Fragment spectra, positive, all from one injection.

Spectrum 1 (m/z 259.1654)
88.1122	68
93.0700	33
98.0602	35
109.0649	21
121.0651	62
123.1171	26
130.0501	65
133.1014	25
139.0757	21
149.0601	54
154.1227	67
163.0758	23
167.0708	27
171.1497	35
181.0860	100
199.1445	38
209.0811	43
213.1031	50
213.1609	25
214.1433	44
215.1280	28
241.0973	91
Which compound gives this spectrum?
Likely formula C12H22N2O4 ([M+H]+, ion C12H23N2O4+). Class: Carboxylic acids and derivatives. It comes off at 4.5 min.

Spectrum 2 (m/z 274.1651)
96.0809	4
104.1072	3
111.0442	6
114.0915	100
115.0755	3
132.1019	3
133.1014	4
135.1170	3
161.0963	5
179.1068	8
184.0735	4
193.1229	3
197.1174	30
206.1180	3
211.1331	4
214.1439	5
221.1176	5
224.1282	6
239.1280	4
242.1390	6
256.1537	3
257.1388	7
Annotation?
Composition C13H24NO5+; not identified further. It comes off at 4.7 min.

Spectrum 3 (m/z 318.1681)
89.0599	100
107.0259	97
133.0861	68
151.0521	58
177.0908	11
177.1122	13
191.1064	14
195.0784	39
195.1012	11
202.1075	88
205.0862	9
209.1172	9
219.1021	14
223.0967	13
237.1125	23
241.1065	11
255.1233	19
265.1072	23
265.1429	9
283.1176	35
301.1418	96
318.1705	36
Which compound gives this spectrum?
Assigned ions: 301.1418 C12H26ClO6+, 107.0259 C4H8ClO+, 89.0599 C4H9O2+. Composition C12H29ClNO6+; not identified further. It comes off at 4.4 min.

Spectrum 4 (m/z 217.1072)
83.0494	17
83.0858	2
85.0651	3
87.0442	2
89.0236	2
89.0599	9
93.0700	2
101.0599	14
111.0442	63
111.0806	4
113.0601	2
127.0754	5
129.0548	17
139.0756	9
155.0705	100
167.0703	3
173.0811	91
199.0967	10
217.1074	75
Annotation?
Composition C10H17O5+; not identified further. It comes off at 4.6 min.

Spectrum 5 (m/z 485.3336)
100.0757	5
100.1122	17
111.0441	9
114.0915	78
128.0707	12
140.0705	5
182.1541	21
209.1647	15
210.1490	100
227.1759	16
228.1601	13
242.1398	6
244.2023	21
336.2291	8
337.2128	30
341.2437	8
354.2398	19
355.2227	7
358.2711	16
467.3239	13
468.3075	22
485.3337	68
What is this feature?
Fragments: 337.2128 C18H29N2O4+, 210.1490 C12H20NO2+, 114.0915 C6H12NO+. Likely formula C24H44N4O6 ([M+H]+, ion C24H45N4O6+). Class: Fatty Acyls. It comes off at 4.4 min.

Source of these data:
Source given for the study: Ocean Environmental Samples
Instrument: Q Exactive
Method: Q Exactive
Project: 220420 EcoHABMBARI0421 EnvMetabOrbi
Tags: Ocean
Repository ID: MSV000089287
